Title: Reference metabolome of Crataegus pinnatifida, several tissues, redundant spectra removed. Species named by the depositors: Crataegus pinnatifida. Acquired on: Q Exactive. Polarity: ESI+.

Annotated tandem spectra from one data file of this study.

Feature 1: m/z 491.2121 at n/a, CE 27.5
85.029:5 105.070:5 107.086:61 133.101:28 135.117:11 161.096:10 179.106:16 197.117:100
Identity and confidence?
Composition C22H35O12+; not identified further. Estimated probability 0.99.
Assigned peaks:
- 85.029 = C4H5O2+
- 105.070 = C8H9+
- 107.086 = C8H11+
- 133.101 = C10H13+
- 135.117 = C10H15+
- 161.096 = C11H13O+
- 179.106 = C11H15O2+
- 197.117 = C11H17O3+

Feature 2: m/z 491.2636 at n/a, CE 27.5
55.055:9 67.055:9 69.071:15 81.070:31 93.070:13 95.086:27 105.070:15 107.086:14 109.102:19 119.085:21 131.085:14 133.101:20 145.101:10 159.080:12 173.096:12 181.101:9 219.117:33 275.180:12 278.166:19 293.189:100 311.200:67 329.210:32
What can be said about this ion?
Composition C27H39O8+; not identified further. Estimated probability 0.92.
Assigned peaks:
- 55.055 = C4H7+
- 67.055 = C5H7+
- 69.071 = C5H9+
- 81.070 = C6H9+
- 93.070 = C7H9+
- 95.086 = C7H11+
- 105.070 = C8H9+
- 107.086 = C8H11+
- 109.102 = C8H13+
- 119.085 = C9H11+
- 131.085 = C10H11+
- 133.101 = C10H13+
- 145.101 = C11H13+
- 159.080 = C11H11O+
- 173.096 = C12H13O+
- 181.101 = C14H13+
- 219.117 = C17H15+
- 278.166 = C20H22O+•
- 293.189 = C21H25O+
- 311.200 = C21H27O2+

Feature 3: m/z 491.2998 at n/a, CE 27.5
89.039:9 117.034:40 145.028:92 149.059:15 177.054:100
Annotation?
Composition C28H43O7+; not identified further. Likely class: Cinnamic acids and derivatives. Estimated probability 0.93.
Assigned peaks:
- 89.039 = C7H5+
- 117.034 = C8H5O+
- 145.028 = C9H5O2+
- 149.059 = C9H9O2+
- 177.054 = C10H9O3+

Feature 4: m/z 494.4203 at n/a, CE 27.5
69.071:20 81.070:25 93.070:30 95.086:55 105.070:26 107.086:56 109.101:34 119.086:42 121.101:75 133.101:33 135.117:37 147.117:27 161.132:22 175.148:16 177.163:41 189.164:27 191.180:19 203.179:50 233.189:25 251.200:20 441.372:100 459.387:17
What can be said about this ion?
Composition C30H56NO4+; not identified further. Likely class: Prenol lipids. Estimated probability 0.98.
Assigned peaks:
- 69.071 = C5H9+
- 81.070 = C6H9+
- 93.070 = C7H9+
- 95.086 = C7H11+
- 105.070 = C8H9+
- 107.086 = C8H11+
- 109.101 = C8H13+
- 119.086 = C9H11+
- 121.101 = C9H13+
- 133.101 = C10H13+
- 135.117 = C10H15+
- 147.117 = C11H15+
- 161.132 = C12H17+
- 175.148 = C13H19+
- 177.163 = C13H21+
- 189.164 = C14H21+
- 191.180 = C14H23+
- 203.179 = C15H23+
- 233.189 = C16H25O+
- 251.200 = C16H27O2+
- 441.372 = C30H49O2+ (loss of 2 H2O + NH3)

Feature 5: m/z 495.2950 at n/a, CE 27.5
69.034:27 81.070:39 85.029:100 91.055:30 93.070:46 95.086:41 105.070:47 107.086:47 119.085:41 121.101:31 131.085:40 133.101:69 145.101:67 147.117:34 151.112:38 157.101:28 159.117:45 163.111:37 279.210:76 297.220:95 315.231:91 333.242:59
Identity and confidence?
Composition C27H43O8+; not identified further. Estimated probability 1.00.
Assigned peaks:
- 69.034 = C4H5O+
- 81.070 = C6H9+
- 85.029 = C4H5O2+
- 91.055 = C7H7+
- 93.070 = C7H9+
- 95.086 = C7H11+
- 105.070 = C8H9+
- 107.086 = C8H11+
- 119.085 = C9H11+
- 121.101 = C9H13+
- 131.085 = C10H11+
- 133.101 = C10H13+
- 145.101 = C11H13+
- 147.117 = C11H15+
- 151.112 = C10H15O+
- 157.101 = C12H13+
- 159.117 = C12H15+
- 163.111 = C11H15O+
- 297.220 = C21H29O+
- 315.231 = C21H31O2+
- 333.242 = C21H33O3+
